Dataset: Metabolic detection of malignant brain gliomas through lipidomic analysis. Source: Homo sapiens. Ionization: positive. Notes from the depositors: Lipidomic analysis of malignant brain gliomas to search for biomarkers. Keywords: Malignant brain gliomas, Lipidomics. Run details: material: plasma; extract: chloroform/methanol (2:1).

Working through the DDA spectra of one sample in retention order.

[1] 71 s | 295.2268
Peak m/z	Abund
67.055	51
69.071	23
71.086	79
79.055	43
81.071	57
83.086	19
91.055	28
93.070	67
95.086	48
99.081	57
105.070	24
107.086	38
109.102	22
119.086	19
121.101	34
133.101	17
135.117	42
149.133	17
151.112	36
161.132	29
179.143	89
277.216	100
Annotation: Ion formula C18H31O3+; adduct and structure open.
Peak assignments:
  m/z 277.216 C18H29O2+ (loss of H2O)
  m/z 179.143 C12H19O+
  m/z 161.132 C12H17+
  m/z 151.112 C10H15O+
  m/z 149.133 C11H17+
  m/z 135.117 C10H15+
  m/z 133.101 C10H13+
  m/z 121.101 C9H13+
  m/z 119.086 C9H11+
  m/z 109.102 C8H13+
  m/z 107.086 C8H11+
  m/z 105.070 C8H9+
  m/z 99.081 C6H11O+
  m/z 95.086 C7H11+
  m/z 93.070 C7H9+
  m/z 91.055 C7H7+
  m/z 83.086 C6H11+
  m/z 81.071 C6H9+
  m/z 79.055 C6H7+
  m/z 71.086 C5H11+
  m/z 69.071 C5H9+
  m/z 67.055 C5H7+

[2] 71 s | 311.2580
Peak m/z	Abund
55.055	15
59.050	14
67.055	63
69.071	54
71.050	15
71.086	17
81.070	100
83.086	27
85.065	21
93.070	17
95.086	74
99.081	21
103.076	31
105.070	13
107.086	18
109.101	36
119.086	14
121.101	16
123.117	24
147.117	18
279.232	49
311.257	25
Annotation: Ion formula C19H35O3+; adduct and structure open.
Peak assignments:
  m/z 311.257 C19H35O3+ (precursor)
  m/z 279.232 C18H31O2+ (loss of CH4O)
  m/z 147.117 C11H15+
  m/z 123.117 C9H15+
  m/z 121.101 C9H13+
  m/z 119.086 C9H11+
  m/z 109.101 C8H13+
  m/z 107.086 C8H11+
  m/z 105.070 C8H9+
  m/z 103.076 C5H11O2+
  m/z 99.081 C6H11O+
  m/z 95.086 C7H11+
  m/z 93.070 C7H9+
  m/z 85.065 C5H9O+
  m/z 83.086 C6H11+
  m/z 81.070 C6H9+
  m/z 71.086 C5H11+
  m/z 71.050 C4H7O+
  m/z 69.071 C5H9+
  m/z 67.055 C5H7+
  m/z 59.050 C3H7O+
  m/z 55.055 C4H7+

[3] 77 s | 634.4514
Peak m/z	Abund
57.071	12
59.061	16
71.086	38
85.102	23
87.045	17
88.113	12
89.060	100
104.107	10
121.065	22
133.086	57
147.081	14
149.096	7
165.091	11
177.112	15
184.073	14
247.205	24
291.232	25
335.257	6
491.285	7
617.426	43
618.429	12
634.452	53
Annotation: Ion formula C33H64NO10+; adduct and structure open.
Peak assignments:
  m/z 634.452 C33H64NO10+ (precursor)
  m/z 617.426 C33H61O10+ (loss of NH3)
  m/z 491.285 C24H43O10+
  m/z 335.257 C21H35O3+
  m/z 291.232 C19H31O2+
  m/z 247.205 C17H27O+
  m/z 177.112 C8H17O4+
  m/z 165.091 C10H13O2+
  m/z 149.096 C10H13O+
  m/z 147.081 C10H11O+
  m/z 133.086 C6H13O3+
  m/z 121.065 C8H9O+
  m/z 89.060 C4H9O2+
  m/z 87.045 C4H7O2+
  m/z 85.102 C6H13+
  m/z 71.086 C5H11+
  m/z 57.071 C4H9+

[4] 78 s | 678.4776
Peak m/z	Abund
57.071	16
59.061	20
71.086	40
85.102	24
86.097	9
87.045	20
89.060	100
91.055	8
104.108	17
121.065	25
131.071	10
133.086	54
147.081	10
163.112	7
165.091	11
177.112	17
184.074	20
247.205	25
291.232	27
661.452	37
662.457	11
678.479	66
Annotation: Ion formula C35H68NO11+; adduct and structure open.
Peak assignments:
  m/z 678.479 C35H68NO11+ (precursor)
  m/z 661.452 C35H65O11+ (loss of NH3)
  m/z 291.232 C19H31O2+
  m/z 247.205 C17H27O+
  m/z 177.112 C8H17O4+
  m/z 165.091 C10H13O2+
  m/z 163.112 C11H15O+
  m/z 147.081 C10H11O+
  m/z 133.086 C6H13O3+
  m/z 131.071 C6H11O3+
  m/z 121.065 C8H9O+
  m/z 91.055 C7H7+
  m/z 89.060 C4H9O2+
  m/z 87.045 C4H7O2+
  m/z 85.102 C6H13+
  m/z 71.086 C5H11+
  m/z 57.071 C4H9+

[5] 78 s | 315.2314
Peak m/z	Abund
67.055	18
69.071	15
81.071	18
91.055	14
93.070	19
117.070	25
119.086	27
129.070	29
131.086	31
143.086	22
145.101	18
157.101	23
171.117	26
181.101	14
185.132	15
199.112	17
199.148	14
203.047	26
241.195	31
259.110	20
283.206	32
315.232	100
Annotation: Ion formula C21H31O2+; adduct and structure open.
Peak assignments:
  m/z 315.232 C21H31O2+ (precursor)
  m/z 283.206 C20H27O+ (loss of CH4O)
  m/z 241.195 C18H25+ (loss of C3H6O2)
  m/z 199.148 C15H19+
  m/z 199.112 C14H15O+
  m/z 185.132 C14H17+
  m/z 171.117 C13H15+
  m/z 157.101 C12H13+
  m/z 145.101 C11H13+
  m/z 143.086 C11H11+
  m/z 131.086 C10H11+
  m/z 129.070 C10H9+
  m/z 119.086 C9H11+
  m/z 117.070 C9H9+
  m/z 93.070 C7H9+
  m/z 91.055 C7H7+
  m/z 81.071 C6H9+
  m/z 69.071 C5H9+
  m/z 67.055 C5H7+

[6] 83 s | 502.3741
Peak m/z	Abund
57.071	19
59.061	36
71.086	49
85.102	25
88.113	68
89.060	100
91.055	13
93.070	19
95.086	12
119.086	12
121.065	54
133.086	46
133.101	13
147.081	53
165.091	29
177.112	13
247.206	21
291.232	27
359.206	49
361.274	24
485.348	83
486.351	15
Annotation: Ion formula C27H52NO7+; adduct and structure open.
Peak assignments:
  m/z 485.348 C27H49O7+ (loss of NH3)
  m/z 359.206 C18H31O7+
  m/z 247.206 C17H27O+
  m/z 165.091 C10H13O2+
  m/z 147.081 C10H11O+
  m/z 133.101 C10H13+
  m/z 121.065 C8H9O+
  m/z 119.086 C9H11+
  m/z 95.086 C7H11+
  m/z 93.070 C7H9+
  m/z 91.055 C7H7+
  m/z 85.102 C6H13+
  m/z 71.086 C5H11+
  m/z 57.071 C4H9+

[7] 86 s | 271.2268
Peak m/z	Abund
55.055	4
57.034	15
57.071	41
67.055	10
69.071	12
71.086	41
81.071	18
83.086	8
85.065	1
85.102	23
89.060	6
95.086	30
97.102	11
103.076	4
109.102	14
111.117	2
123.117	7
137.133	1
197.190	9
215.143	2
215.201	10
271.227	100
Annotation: Ion formula C16H31O3+; adduct and structure open. Possibly formed in the source.
Peak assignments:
  m/z 271.227 C16H31O3+ (precursor)
  m/z 215.201 C13H27O2+ (loss of C3H4O)
  m/z 197.190 C13H25O+ (loss of C3H6O2)
  m/z 123.117 C9H15+
  m/z 111.117 C8H15+
  m/z 109.102 C8H13+
  m/z 103.076 C5H11O2+
  m/z 97.102 C7H13+
  m/z 95.086 C7H11+
  m/z 85.102 C6H13+
  m/z 83.086 C6H11+
  m/z 81.071 C6H9+
  m/z 71.086 C5H11+
  m/z 69.071 C5H9+
  m/z 67.055 C5H7+
  m/z 57.071 C4H9+
  m/z 57.034 C3H5O+
  m/z 55.055 C4H7+

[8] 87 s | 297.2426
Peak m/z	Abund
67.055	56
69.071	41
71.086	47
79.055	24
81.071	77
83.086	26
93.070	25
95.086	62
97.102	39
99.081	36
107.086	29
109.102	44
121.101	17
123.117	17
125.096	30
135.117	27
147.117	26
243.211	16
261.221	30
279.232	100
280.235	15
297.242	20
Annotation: Ion formula C18H33O3+; adduct and structure open.
Peak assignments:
  m/z 297.242 C18H33O3+ (precursor)
  m/z 279.232 C18H31O2+ (loss of H2O)
  m/z 261.221 C18H29O+ (loss of 2 H2O)
  m/z 243.211 C18H27+ (loss of 3 H2O)
  m/z 147.117 C11H15+
  m/z 135.117 C10H15+
  m/z 125.096 C8H13O+
  m/z 123.117 C9H15+
  m/z 121.101 C9H13+
  m/z 109.102 C8H13+
  m/z 107.086 C8H11+
  m/z 99.081 C6H11O+
  m/z 97.102 C7H13+
  m/z 95.086 C7H11+
  m/z 93.070 C7H9+
  m/z 83.086 C6H11+
  m/z 81.071 C6H9+
  m/z 79.055 C6H7+
  m/z 71.086 C5H11+
  m/z 69.071 C5H9+
  m/z 67.055 C5H7+

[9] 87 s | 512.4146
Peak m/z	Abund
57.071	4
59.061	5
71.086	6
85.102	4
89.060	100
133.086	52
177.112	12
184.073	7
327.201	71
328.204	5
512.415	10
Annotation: Ion C26H58NO8+, likely [M+NH4]+ of C26H54O8; structure open.
Peak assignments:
  m/z 512.415 C26H58NO8+ (precursor)
  m/z 327.201 C14H31O8+
  m/z 177.112 C8H17O4+
  m/z 133.086 C6H13O3+
  m/z 89.060 C4H9O2+
  m/z 85.102 C6H13+
  m/z 71.086 C5H11+
  m/z 57.071 C4H9+
Structure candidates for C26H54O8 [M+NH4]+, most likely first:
  Dodecylheptaglycol, CCCCCCCCCCCCOCCOCCOCCOCCOCCOCCOCCO (30%)
  CCCCCCCCCCC(C)OCCOCCOCCOCCOCCOCCOCCO (in silico) (5%)
  none of these (65%)

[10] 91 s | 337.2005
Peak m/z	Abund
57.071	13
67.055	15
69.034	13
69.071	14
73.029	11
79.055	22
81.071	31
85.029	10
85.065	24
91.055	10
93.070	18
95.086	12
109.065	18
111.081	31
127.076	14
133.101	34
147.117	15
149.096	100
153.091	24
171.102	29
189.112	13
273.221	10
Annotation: Ion C19H29O5+, likely [M+H]+ of C19H28O5; structure open.
Peak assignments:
  m/z 189.112 C9H17O4+
  m/z 171.102 C9H15O3+
  m/z 153.091 C9H13O2+
  m/z 149.096 C10H13O+
  m/z 147.117 C11H15+
  m/z 133.101 C10H13+
  m/z 127.076 C7H11O2+
  m/z 111.081 C7H11O+
  m/z 109.065 C7H9O+
  m/z 95.086 C7H11+
  m/z 93.070 C7H9+
  m/z 91.055 C7H7+
  m/z 85.065 C5H9O+
  m/z 85.029 C4H5O2+
  m/z 81.071 C6H9+
  m/z 79.055 C6H7+
  m/z 73.029 C3H5O2+
  m/z 69.071 C5H9+
  m/z 69.034 C4H5O+
  m/z 67.055 C5H7+
  m/z 57.071 C4H9+

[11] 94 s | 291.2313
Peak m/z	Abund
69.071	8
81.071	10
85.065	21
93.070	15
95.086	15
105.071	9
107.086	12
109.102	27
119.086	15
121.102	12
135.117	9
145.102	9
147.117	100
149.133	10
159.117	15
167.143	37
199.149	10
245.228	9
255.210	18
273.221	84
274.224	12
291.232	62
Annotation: Ion formula C19H31O2+; adduct and structure open.
Peak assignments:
  m/z 291.232 C19H31O2+ (precursor)
  m/z 273.221 C19H29O+ (loss of H2O)
  m/z 255.210 C19H27+ (loss of 2 H2O)
  m/z 245.228 C18H29+ (loss of CH2O2)
  m/z 167.143 C11H19O+
  m/z 159.117 C12H15+
  m/z 149.133 C11H17+
  m/z 147.117 C11H15+
  m/z 145.102 C11H13+
  m/z 135.117 C10H15+
  m/z 121.102 C9H13+
  m/z 119.086 C9H11+
  m/z 109.102 C8H13+
  m/z 107.086 C8H11+
  m/z 105.071 C8H9+
  m/z 95.086 C7H11+
  m/z 93.070 C7H9+
  m/z 85.065 C5H9O+
  m/z 81.071 C6H9+
  m/z 69.071 C5H9+

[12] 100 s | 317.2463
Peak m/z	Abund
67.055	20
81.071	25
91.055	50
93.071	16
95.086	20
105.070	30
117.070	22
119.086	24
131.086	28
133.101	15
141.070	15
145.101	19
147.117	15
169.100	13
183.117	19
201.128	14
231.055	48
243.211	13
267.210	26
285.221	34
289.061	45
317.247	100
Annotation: Ion formula C21H33O2+; adduct and structure open.
Peak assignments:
  m/z 317.247 C21H33O2+ (precursor)
  m/z 285.221 C20H29O+ (loss of CH4O)
  m/z 267.210 C20H27+ (loss of CH6O2)
  m/z 243.211 C18H27+ (loss of C3H6O2)
  m/z 201.128 C14H17O+
  m/z 169.100 C13H13+
  m/z 147.117 C11H15+
  m/z 145.101 C11H13+
  m/z 141.070 C11H9+
  m/z 133.101 C10H13+
  m/z 131.086 C10H11+
  m/z 119.086 C9H11+
  m/z 117.070 C9H9+
  m/z 105.070 C8H9+
  m/z 95.086 C7H11+
  m/z 93.071 C7H9+
  m/z 91.055 C7H7+
  m/z 81.071 C6H9+
  m/z 67.055 C5H7+

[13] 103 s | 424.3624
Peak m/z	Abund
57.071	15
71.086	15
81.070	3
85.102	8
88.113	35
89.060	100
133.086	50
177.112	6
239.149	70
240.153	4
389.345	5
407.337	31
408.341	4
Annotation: Ion formula C22H50NO6+; adduct and structure open.
Peak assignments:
  m/z 407.337 C22H47O6+ (loss of NH3)
  m/z 239.149 C10H23O6+
  m/z 85.102 C6H13+
  m/z 71.086 C5H11+
  m/z 57.071 C4H9+

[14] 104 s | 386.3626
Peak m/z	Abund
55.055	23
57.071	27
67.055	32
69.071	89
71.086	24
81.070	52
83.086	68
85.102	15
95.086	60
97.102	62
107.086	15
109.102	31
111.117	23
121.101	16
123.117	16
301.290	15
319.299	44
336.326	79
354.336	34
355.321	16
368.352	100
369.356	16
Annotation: Ion formula C23H48NO3+; adduct and structure open.
Peak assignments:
  m/z 368.352 C23H46NO2+ (loss of H2O)
  m/z 355.321 C22H43O3+ (loss of CH5N)
  m/z 354.336 C22H44NO2+ (loss of CH4O)
  m/z 336.326 C22H42NO+ (loss of CH6O2)
  m/z 319.299 C22H39O+ (loss of CH9NO2)
  m/z 301.290 C22H37+ (loss of CH11NO3)
  m/z 123.117 C9H15+
  m/z 121.101 C9H13+
  m/z 111.117 C8H15+
  m/z 109.102 C8H13+
  m/z 107.086 C8H11+
  m/z 97.102 C7H13+
  m/z 95.086 C7H11+
  m/z 85.102 C6H13+
  m/z 83.086 C6H11+
  m/z 81.070 C6H9+
  m/z 71.086 C5H11+
  m/z 69.071 C5H9+
  m/z 67.055 C5H7+
  m/z 57.071 C4H9+
  m/z 55.055 C4H7+

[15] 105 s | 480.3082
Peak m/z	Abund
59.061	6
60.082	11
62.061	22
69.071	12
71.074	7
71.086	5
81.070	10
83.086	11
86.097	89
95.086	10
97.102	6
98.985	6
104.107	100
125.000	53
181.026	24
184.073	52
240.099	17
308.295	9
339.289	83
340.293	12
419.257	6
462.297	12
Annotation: Ion formula C23H47NO7P+; adduct and structure open.
Peak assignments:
  m/z 462.297 C23H45NO6P+ (loss of H2O)
  m/z 419.257 C21H40O6P+ (loss of C2H7NO)
  m/z 339.289 C21H39O3+
  m/z 308.295 C20H38NO+
  m/z 240.099 C8H19NO5P+
  m/z 181.026 C5H10O5P+
  m/z 125.000 C2H6O4P+
  m/z 104.107 C5H14NO+
  m/z 98.985 H4O4P+
  m/z 97.102 C7H13+
  m/z 95.086 C7H11+
  m/z 86.097 C5H12N+
  m/z 83.086 C6H11+
  m/z 81.070 C6H9+
  m/z 71.086 C5H11+
  m/z 69.071 C5H9+
  m/z 62.061 C2H8NO+
  m/z 60.082 C3H10N+

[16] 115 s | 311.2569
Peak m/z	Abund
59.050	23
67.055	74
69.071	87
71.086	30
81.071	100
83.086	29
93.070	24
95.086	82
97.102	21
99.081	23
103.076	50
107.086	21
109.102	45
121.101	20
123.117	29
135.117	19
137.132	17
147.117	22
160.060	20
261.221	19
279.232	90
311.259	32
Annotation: Ion formula C19H35O3+; adduct and structure open.
Peak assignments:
  m/z 311.259 C19H35O3+ (precursor)
  m/z 279.232 C18H31O2+ (loss of CH4O)
  m/z 261.221 C18H29O+ (loss of CH6O2)
  m/z 147.117 C11H15+
  m/z 137.132 C10H17+
  m/z 135.117 C10H15+
  m/z 123.117 C9H15+
  m/z 121.101 C9H13+
  m/z 109.102 C8H13+
  m/z 107.086 C8H11+
  m/z 103.076 C5H11O2+
  m/z 99.081 C6H11O+
  m/z 97.102 C7H13+
  m/z 95.086 C7H11+
  m/z 93.070 C7H9+
  m/z 83.086 C6H11+
  m/z 81.071 C6H9+
  m/z 71.086 C5H11+
  m/z 69.071 C5H9+
  m/z 67.055 C5H7+
  m/z 59.050 C3H7O+

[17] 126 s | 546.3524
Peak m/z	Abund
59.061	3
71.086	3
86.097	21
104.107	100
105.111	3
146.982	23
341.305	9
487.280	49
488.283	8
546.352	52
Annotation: Ion formula C26H54NNaO7P+; adduct and structure open.
Peak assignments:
  m/z 546.352 C26H54NNaO7P+ (precursor)
  m/z 487.280 C23H45NaO7P+ (loss of C3H9N)
  m/z 341.305 C21H41O3+
  m/z 146.982 C2H5NaO4P+
  m/z 104.107 C5H14NO+
  m/z 86.097 C5H12N+

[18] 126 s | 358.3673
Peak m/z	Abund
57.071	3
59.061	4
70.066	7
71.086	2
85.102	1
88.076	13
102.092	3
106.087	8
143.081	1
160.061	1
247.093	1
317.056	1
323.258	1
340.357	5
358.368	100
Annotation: Ion formula C22H48NO2+; adduct and structure open.
Peak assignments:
  m/z 358.368 C22H48NO2+ (precursor)
  m/z 340.357 C22H46NO+ (loss of H2O)
  m/z 85.102 C6H13+
  m/z 71.086 C5H11+
  m/z 57.071 C4H9+

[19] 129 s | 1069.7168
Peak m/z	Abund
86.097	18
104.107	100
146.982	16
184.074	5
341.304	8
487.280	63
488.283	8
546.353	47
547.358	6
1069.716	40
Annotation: Ion formula C52H108N2NaO14P2+; adduct and structure open. Class: Glycerophospholipids.
Peak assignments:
  m/z 1069.716 C52H108N2NaO14P2+ (precursor)
  m/z 104.107 C5H14NO+
  m/z 86.097 C5H12N+

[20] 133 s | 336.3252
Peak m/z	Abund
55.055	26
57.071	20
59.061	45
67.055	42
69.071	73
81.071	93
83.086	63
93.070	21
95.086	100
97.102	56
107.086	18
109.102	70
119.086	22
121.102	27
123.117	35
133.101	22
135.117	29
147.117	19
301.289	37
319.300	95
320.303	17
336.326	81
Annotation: Ion formula C22H42NO+; adduct and structure open.
Peak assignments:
  m/z 336.326 C22H42NO+ (precursor)
  m/z 319.300 C22H39O+ (loss of NH3)
  m/z 301.289 C22H37+ (loss of H2O + NH3)
  m/z 147.117 C11H15+
  m/z 135.117 C10H15+
  m/z 133.101 C10H13+
  m/z 123.117 C9H15+
  m/z 121.102 C9H13+
  m/z 119.086 C9H11+
  m/z 109.102 C8H13+
  m/z 107.086 C8H11+
  m/z 97.102 C7H13+
  m/z 95.086 C7H11+
  m/z 93.070 C7H9+
  m/z 83.086 C6H11+
  m/z 81.071 C6H9+
  m/z 69.071 C5H9+
  m/z 67.055 C5H7+
  m/z 57.071 C4H9+
  m/z 55.055 C4H7+
